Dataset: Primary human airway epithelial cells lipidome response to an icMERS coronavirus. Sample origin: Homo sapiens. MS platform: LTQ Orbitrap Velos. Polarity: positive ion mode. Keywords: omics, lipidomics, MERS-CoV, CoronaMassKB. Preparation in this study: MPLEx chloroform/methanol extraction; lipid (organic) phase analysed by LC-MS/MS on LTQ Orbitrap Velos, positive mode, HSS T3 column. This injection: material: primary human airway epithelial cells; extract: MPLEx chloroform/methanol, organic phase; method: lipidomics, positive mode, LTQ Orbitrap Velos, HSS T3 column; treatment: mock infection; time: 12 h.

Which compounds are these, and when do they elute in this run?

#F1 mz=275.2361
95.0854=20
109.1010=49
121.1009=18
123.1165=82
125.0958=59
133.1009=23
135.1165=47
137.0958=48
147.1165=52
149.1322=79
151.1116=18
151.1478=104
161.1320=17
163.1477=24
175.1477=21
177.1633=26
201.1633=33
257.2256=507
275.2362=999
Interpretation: Likely formula C19H30O ([M+H]+, ion C19H31O+). Confidence 0.81. Retention 31.66 min.
Fragment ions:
- 275.2362: C19H31O+ precursor
- 257.2256: C19H29+ (loss of H2O)
- 201.1633: C15H21+ (loss of C4H10O)
- 177.1633: C13H21+ (loss of C6H10O)
- 175.1477: C13H19+
- 163.1477: C12H19+
- 151.1478: C11H19+
- 149.1322: C11H17+
- 147.1165: C11H15+
- 137.0958: C9H13O+
- 135.1165: C10H15+
- 133.1009: C10H13+
- 125.0958: C8H13O+
- 123.1165: C9H15+
- 109.1010: C8H13+
- 95.0854: C7H11+

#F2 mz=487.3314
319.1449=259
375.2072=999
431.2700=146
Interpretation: Likely formula C30H47O3P ([M+H]+, ion C30H48O3P+). Likely class: Benzene and substituted derivatives. Confidence 0.98. Retention 42.70 min.
Fragment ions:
- 431.2700: C26H40O3P+ (loss of C4H8)
- 375.2072: C22H32O3P+
- 319.1449: C18H24O3P+
Possible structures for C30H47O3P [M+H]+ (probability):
- CCP(=O)(Oc1ccc(C(C)(C)C)cc1C(C)(C)C)Oc1ccc(C(C)(C)C)cc1C(C)(C)C (in silico) 8%
- bis(2,4-ditert-butyl-6-methylphenyl) hydrogen phosphite, Cc1cc(C(C)(C)C)cc(C(C)(C)C)c1OP(O)Oc1c(C)cc(C(C)(C)C)cc1C(C)(C)C 6%
- bis(2,4-ditert-butylphenyl) ethyl phosphite, CCOP(Oc1ccc(C(C)(C)C)cc1C(C)(C)C)Oc1ccc(C(C)(C)C)cc1C(C)(C)C 4%
- bis(2,6-ditert-butyl-4-methylphenyl) hydrogen phosphite, Cc1cc(C(C)(C)C)c(OP(O)Oc2c(C(C)(C)C)cc(C)cc2C(C)(C)C)c(C(C)(C)C)c1 4%
- something else 78%

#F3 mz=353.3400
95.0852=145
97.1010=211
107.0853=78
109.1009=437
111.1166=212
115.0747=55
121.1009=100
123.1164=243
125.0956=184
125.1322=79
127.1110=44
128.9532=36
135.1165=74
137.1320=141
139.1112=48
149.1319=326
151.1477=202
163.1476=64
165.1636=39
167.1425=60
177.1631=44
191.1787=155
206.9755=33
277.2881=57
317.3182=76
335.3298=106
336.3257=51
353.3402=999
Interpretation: Likely formula C23H44O2 ([M+H]+, ion C23H45O2+). Confidence 0.91. Retention 35.03 min.
Fragment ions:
- 353.3402: C23H45O2+ precursor
- 335.3298: C23H43O+ (loss of H2O)
- 317.3182: C23H41+ (loss of 2 H2O)
- 277.2881: C20H37+ (loss of C3H8O2)
- 191.1787: C14H23+
- 177.1631: C13H21+
- 167.1425: C11H19O+
- 165.1636: C12H21+
- 163.1476: C12H19+
- 151.1477: C11H19+
- 149.1319: C11H17+
- 139.1112: C9H15O+
- 137.1320: C10H17+
- 135.1165: C10H15+
- 127.1110: C8H15O+
- 125.1322: C9H17+
- 125.0956: C8H13O+
- 123.1164: C9H15+
- 121.1009: C9H13+
- 115.0747: C6H11O2+
- 111.1166: C8H15+
- 109.1009: C8H13+
- 107.0853: C8H11+
- 97.1010: C7H13+
- 95.0852: C7H11+

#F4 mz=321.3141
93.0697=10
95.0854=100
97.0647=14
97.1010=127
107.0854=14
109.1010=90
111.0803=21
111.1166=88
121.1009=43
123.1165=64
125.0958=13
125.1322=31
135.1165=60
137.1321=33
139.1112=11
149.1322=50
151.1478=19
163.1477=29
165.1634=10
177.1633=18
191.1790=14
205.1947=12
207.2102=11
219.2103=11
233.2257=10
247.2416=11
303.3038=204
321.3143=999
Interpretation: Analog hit: Lactobacillic acid | CCCCCCC1CC1CCCCCCCCCC(=O)O | [M+H-H2O]+ | delta +42.0470 | +C3H6. That gives C22H41O+. Retention 39.76 min.
Fragment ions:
- 321.3143: C22H41O+ precursor
- 303.3038: C22H39+ (loss of H2O)
- 247.2416: C18H31+ (loss of C4H10O)
- 233.2257: C17H29+ (loss of C5H12O)
- 219.2103: C16H27+
- 207.2102: C15H27+
- 205.1947: C15H25+
- 191.1790: C14H23+
- 177.1633: C13H21+
- 165.1634: C12H21+
- 163.1477: C12H19+
- 151.1478: C11H19+
- 149.1322: C11H17+
- 139.1112: C9H15O+
- 137.1321: C10H17+
- 135.1165: C10H15+
- 125.1322: C9H17+
- 125.0958: C8H13O+
- 123.1165: C9H15+
- 121.1009: C9H13+
- 111.1166: C8H15+
- 111.0803: C7H11O+
- 109.1010: C8H13+
- 107.0854: C8H11+
- 97.1010: C7H13+
- 97.0647: C6H9O+
- 95.0854: C7H11+
- 93.0697: C7H9+

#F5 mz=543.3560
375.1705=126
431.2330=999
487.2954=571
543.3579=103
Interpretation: Likely formula C33H51O4P ([M+H]+, ion C33H52O4P+). Confidence 0.91. Retention 40.16 min.
Fragment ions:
- 543.3579: C33H52O4P+ precursor
- 487.2954: C29H44O4P+ (loss of C4H8)
- 431.2330: C25H36O4P+
- 375.1705: C21H28O4P+
Possible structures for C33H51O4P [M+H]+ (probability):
- CCC(C)OP1(=O)Oc2c(cc(C(C)(C)C)cc2C(C)(C)C)Cc2cc(C(C)(C)C)cc(C(C)(C)C)c2O1 12%
- something else 88%

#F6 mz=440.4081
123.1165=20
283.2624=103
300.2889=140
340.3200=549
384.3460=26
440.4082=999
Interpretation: Likely formula C27H53NO3 ([M+H]+, ion C27H54NO3+). Confidence 0.93. Retention 46.11 min.
Fragment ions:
- 440.4082: C27H54NO3+ precursor
- 384.3460: C23H46NO3+ (loss of C4H8)
- 340.3200: C21H42NO2+
- 300.2889: C18H38NO2+
- 283.2624: C18H35O2+
Possible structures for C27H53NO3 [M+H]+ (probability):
- CCCCCCCCCCCCCCCC(=O)OCCN1C(C)(C)CC(O)CC1(C)C (in silico) 20%
- something else 80%

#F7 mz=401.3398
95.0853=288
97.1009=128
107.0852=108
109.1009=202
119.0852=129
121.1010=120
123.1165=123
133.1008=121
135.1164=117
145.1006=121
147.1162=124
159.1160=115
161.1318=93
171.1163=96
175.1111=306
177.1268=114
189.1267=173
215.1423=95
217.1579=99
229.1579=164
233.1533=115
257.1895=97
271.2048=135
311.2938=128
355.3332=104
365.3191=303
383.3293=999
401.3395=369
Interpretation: The ion is C27H45O2+. Likely class: Steroids and steroid derivatives. Confidence 1.00. Retention 36.77 min.
Fragment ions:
- 401.3395: C27H45O2+ precursor
- 383.3293: C27H43O+ (loss of H2O)
- 365.3191: C27H41+ (loss of 2 H2O)
- 355.3332: C26H43+ (loss of CH2O2)
- 311.2938: C20H39O2+ (loss of C7H6)
- 271.2048: C19H27O+
- 257.1895: C18H25O+
- 233.1533: C15H21O2+
- 229.1579: C16H21O+
- 217.1579: C15H21O+
- 215.1423: C15H19O+
- 189.1267: C13H17O+
- 177.1268: C12H17O+
- 175.1111: C12H15O+
- 171.1163: C13H15+
- 161.1318: C12H17+
- 159.1160: C12H15+
- 147.1162: C11H15+
- 145.1006: C11H13+
- 135.1164: C10H15+
- 133.1008: C10H13+
- 123.1165: C9H15+
- 121.1010: C9H13+
- 119.0852: C9H11+
- 109.1009: C8H13+
- 107.0852: C8H11+
- 97.1009: C7H13+
- 95.0853: C7H11+

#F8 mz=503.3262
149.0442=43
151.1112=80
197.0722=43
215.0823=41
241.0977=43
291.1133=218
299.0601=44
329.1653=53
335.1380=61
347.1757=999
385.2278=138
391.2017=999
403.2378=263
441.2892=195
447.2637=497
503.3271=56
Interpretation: Likely formula C30H47O4P ([M+H]+, ion C30H48O4P+). Likely class: Benzene and substituted derivatives. Confidence 0.96. Retention 35.18 min.
Fragment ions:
- 503.3271: C30H48O4P+ precursor
- 447.2637: C26H40O4P+ (loss of C4H8)
- 403.2378: C24H36O3P+
- 391.2017: C22H32O4P+
- 347.1757: C20H28O3P+
- 335.1380: C18H24O4P+
- 291.1133: C16H20O3P+
- 241.0977: C12H18O3P+
- 215.0823: C10H16O3P+
- 151.1112: C10H15O+
Possible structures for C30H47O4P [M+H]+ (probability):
- bis(2,4-ditert-butylphenyl) 2-hydroxyethyl phosphite, CC(C)(C)c1ccc(OP(OCCO)Oc2ccc(C(C)(C)C)cc2C(C)(C)C)c(C(C)(C)C)c1 42%
- something else 58%

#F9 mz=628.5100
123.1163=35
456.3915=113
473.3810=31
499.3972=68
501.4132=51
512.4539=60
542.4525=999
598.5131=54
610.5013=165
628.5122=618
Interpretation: Formula only (level 4): C35H64F3N5O, [M+H]+. Retention 36.79 min.
Fragment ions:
- 628.5122: C35H65F3N5O+ precursor
- 610.5013: C35H63F3N5+ (loss of H2O)
- 542.4525: C33H59F3NO+ (loss of C2H6N4)
- 501.4132: C28H52F3N4+
- 499.3972: C28H50F3N4+

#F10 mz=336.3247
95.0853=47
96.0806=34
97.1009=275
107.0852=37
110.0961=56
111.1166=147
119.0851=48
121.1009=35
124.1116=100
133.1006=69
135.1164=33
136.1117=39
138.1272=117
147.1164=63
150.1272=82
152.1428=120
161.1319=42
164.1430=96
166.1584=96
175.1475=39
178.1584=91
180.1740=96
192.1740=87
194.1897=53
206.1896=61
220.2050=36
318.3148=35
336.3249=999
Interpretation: Likely formula C22H41NO ([M+H]+, ion C22H42NO+). Confidence 0.81. Retention 31.01 min.
Fragment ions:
- 336.3249: C22H42NO+ precursor
- 318.3148: C22H40N+ (loss of H2O)
- 220.2050: C15H26N+
- 206.1896: C14H24N+
- 194.1897: C13H24N+
- 192.1740: C13H22N+
- 180.1740: C12H22N+
- 178.1584: C12H20N+
- 175.1475: C13H19+
- 166.1584: C11H20N+
- 164.1430: C11H18N+
- 161.1319: C12H17+
- 152.1428: C10H18N+
- 150.1272: C10H16N+
- 147.1164: C11H15+
- 138.1272: C9H16N+
- 136.1117: C9H14N+
- 135.1164: C10H15+
- 133.1006: C10H13+
- 124.1116: C8H14N+
- 121.1009: C9H13+
- 119.0851: C9H11+
- 111.1166: C8H15+
- 110.0961: C7H12N+
- 107.0852: C8H11+
- 97.1009: C7H13+
- 96.0806: C6H10N+
- 95.0853: C7H11+

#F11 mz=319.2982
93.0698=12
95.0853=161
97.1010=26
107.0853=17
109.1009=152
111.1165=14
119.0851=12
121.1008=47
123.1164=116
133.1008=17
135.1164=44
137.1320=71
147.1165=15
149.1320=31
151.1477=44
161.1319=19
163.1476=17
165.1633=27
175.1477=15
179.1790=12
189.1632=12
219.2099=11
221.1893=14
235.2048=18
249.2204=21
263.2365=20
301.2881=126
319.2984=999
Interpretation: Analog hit: FA 18:2 | [M+H-H2O]+ | delta +56.0626 | +C4H8. That gives C22H39O+. Probably C4H8 more (longer chain); the site is not known. The scaffold is a hypothesis. Retention 33.80 min.
Fragment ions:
- 319.2984: C22H39O+ precursor
- 301.2881: C22H37+ (loss of H2O)
- 263.2365: C18H31O+ (loss of C4H8)
- 219.2099: C16H27+
- 189.1632: C14H21+
- 179.1790: C13H23+
- 175.1477: C13H19+
- 165.1633: C12H21+
- 163.1476: C12H19+
- 161.1319: C12H17+
- 151.1477: C11H19+
- 149.1320: C11H17+
- 147.1165: C11H15+
- 137.1320: C10H17+
- 135.1164: C10H15+
- 133.1008: C10H13+
- 123.1164: C9H15+
- 121.1008: C9H13+
- 119.0851: C9H11+
- 111.1165: C8H15+
- 109.1009: C8H13+
- 107.0853: C8H11+
- 97.1010: C7H13+
- 95.0853: C7H11+
- 93.0698: C7H9+

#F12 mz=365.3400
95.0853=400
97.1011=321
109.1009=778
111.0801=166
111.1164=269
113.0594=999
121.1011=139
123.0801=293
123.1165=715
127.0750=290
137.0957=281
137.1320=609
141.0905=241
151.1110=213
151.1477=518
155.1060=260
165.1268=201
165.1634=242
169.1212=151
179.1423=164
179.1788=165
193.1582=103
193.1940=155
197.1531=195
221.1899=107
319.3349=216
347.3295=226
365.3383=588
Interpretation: The ion is C24H45O2+. Confidence 0.96. Retention 37.69 min.
Fragment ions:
- 365.3383: C24H45O2+ precursor
- 347.3295: C24H43O+ (loss of H2O)
- 319.3349: C23H43+ (loss of CH2O2)
- 221.1899: C15H25O+
- 197.1531: C12H21O2+
- 193.1940: C14H25+
- 193.1582: C13H21O+
- 179.1788: C13H23+
- 179.1423: C12H19O+
- 169.1212: C10H17O2+
- 165.1634: C12H21+
- 165.1268: C11H17O+
- 155.1060: C9H15O2+
- 151.1477: C11H19+
- 151.1110: C10H15O+
- 141.0905: C8H13O2+
- 137.1320: C10H17+
- 137.0957: C9H13O+
- 127.0750: C7H11O2+
- 123.1165: C9H15+
- 123.0801: C8H11O+
- 121.1011: C9H13+
- 113.0594: C6H9O2+
- 111.1164: C8H15+
- 111.0801: C7H11O+
- 109.1009: C8H13+
- 97.1011: C7H13+
- 95.0853: C7H11+

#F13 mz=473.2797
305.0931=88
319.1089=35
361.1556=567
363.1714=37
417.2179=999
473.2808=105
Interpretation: Likely formula C28H41O4P ([M+H]+, ion C28H42O4P+). Confidence 0.92. Retention 30.65 min.
Fragment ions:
- 473.2808: C28H42O4P+ precursor
- 417.2179: C24H34O4P+ (loss of C4H8)
- 361.1556: C20H26O4P+
- 305.0931: C16H18O4P+
Possible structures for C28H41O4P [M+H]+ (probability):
- CC(C)(C)c1cc2c(c(C(C)(C)C)c1)OP(=O)(O)Oc1c-2cc(C(C)(C)C)cc1C(C)(C)C 49%
- CCCc1cc2c(c(C(C)(C)C)c1)OP(=O)(O)Oc1c(cc(CCC)cc1C(C)(C)C)CC2 3%
- something else 48%

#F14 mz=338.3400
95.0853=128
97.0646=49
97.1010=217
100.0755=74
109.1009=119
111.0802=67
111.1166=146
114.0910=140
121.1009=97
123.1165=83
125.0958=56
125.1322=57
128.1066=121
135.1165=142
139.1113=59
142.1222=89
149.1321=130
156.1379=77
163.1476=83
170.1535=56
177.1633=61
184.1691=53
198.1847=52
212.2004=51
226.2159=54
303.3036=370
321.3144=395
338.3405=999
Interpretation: Likely formula C22H43NO ([M+H]+, ion C22H44NO+). Confidence 0.97. Retention 39.87 min.
Fragment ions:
- 338.3405: C22H44NO+ precursor
- 321.3144: C22H41O+ (loss of NH3)
- 303.3036: C22H39+ (loss of H2O + NH3)
- 226.2159: C14H28NO+
- 212.2004: C13H26NO+
- 198.1847: C12H24NO+
- 184.1691: C11H22NO+
- 177.1633: C13H21+
- 170.1535: C10H20NO+
- 163.1476: C12H19+
- 156.1379: C9H18NO+
- 149.1321: C11H17+
- 142.1222: C8H16NO+
- 139.1113: C9H15O+
- 135.1165: C10H15+
- 128.1066: C7H14NO+
- 125.1322: C9H17+
- 125.0958: C8H13O+
- 123.1165: C9H15+
- 121.1009: C9H13+
- 114.0910: C6H12NO+
- 111.1166: C8H15+
- 111.0802: C7H11O+
- 109.1009: C8H13+
- 100.0755: C5H10NO+
- 97.1010: C7H13+
- 97.0646: C6H9O+
- 95.0853: C7H11+

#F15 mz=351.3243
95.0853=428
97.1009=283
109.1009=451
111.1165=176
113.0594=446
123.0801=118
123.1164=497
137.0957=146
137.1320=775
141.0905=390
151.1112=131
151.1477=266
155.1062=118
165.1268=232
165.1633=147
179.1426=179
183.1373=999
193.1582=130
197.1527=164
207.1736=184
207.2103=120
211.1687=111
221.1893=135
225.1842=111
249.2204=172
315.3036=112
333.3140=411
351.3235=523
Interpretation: The ion is C23H43O2+. Confidence 0.98. Retention 35.41 min.
Fragment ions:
- 351.3235: C23H43O2+ precursor
- 333.3140: C23H41O+ (loss of H2O)
- 315.3036: C23H39+ (loss of 2 H2O)
- 249.2204: C17H29O+
- 225.1842: C14H25O2+
- 221.1893: C15H25O+
- 211.1687: C13H23O2+
- 207.2103: C15H27+
- 207.1736: C14H23O+
- 197.1527: C12H21O2+
- 193.1582: C13H21O+
- 183.1373: C11H19O2+
- 179.1426: C12H19O+
- 165.1633: C12H21+
- 165.1268: C11H17O+
- 155.1062: C9H15O2+
- 151.1477: C11H19+
- 151.1112: C10H15O+
- 141.0905: C8H13O2+
- 137.1320: C10H17+
- 137.0957: C9H13O+
- 123.1164: C9H15+
- 123.0801: C8H11O+
- 113.0594: C6H9O2+
- 111.1165: C8H15+
- 109.1009: C8H13+
- 97.1009: C7H13+
- 95.0853: C7H11+

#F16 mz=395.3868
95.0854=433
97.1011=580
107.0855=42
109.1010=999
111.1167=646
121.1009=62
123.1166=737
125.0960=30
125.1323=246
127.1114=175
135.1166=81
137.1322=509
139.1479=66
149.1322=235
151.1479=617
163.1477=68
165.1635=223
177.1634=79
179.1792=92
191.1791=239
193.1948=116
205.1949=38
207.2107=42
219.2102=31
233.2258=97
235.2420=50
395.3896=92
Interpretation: Likely formula C26H50O2 ([M+H]+, ion C26H51O2+). Confidence 0.81. Retention 31.06 min.
Fragment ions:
- 395.3896: C26H51O2+ precursor
- 235.2420: C17H31+
- 207.2107: C15H27+
- 193.1948: C14H25+
- 191.1791: C14H23+
- 179.1792: C13H23+
- 177.1634: C13H21+
- 165.1635: C12H21+
- 163.1477: C12H19+
- 151.1479: C11H19+
- 149.1322: C11H17+
- 139.1479: C10H19+
- 137.1322: C10H17+
- 135.1166: C10H15+
- 127.1114: C8H15O+
- 125.1323: C9H17+
- 123.1166: C9H15+
- 121.1009: C9H13+
- 111.1167: C8H15+
- 109.1010: C8H13+
- 107.0855: C8H11+
- 97.1011: C7H13+
- 95.0854: C7H11+

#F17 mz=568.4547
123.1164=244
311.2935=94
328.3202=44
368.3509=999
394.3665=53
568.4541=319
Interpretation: Ion formula probably C33H62NO6+. Confidence 0.85. Retention 44.31 min.
Fragment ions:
- 568.4541: C33H62NO6+ precursor
- 394.3665: C25H48NO2+
- 368.3509: C23H46NO2+
- 328.3202: C20H42NO2+
- 311.2935: C20H39O2+
- 123.1164: C9H15+

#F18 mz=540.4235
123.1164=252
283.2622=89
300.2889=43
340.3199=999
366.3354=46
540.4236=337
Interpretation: The ion is C31H58NO6+. Confidence 0.99. Retention 35.29 min.
Fragment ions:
- 540.4236: C31H58NO6+ precursor
- 366.3354: C23H44NO2+
- 340.3199: C21H42NO2+
- 300.2889: C18H38NO2+
- 283.2622: C18H35O2+
- 123.1164: C9H15+

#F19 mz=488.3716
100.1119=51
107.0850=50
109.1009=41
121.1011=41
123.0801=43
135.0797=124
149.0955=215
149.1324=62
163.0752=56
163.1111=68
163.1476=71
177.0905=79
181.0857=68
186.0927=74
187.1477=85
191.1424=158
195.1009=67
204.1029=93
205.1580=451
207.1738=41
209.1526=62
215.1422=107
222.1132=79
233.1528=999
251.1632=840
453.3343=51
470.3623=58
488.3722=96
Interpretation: The ion is C30H50NO4+. Confidence 0.99. Retention 32.82 min.
Fragment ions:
- 488.3722: C30H50NO4+ precursor
- 470.3623: C30H48NO3+ (loss of H2O)
- 453.3343: C30H45O3+ (loss of H2O + NH3)
- 251.1632: C15H23O3+
- 233.1528: C15H21O2+
- 215.1422: C15H19O+
- 209.1526: C13H21O2+
- 207.1738: C14H23O+
- 205.1580: C14H21O+
- 195.1009: C11H15O3+
- 191.1424: C13H19O+
- 187.1477: C14H19+
- 181.0857: C10H13O3+
- 177.0905: C11H13O2+
- 163.1476: C12H19+
- 163.1111: C11H15O+
- 163.0752: C10H11O2+
- 149.1324: C11H17+
- 149.0955: C10H13O+
- 135.0797: C9H11O+
- 123.0801: C8H11O+
- 121.1011: C9H13+
- 109.1009: C8H13+
- 107.0850: C8H11+
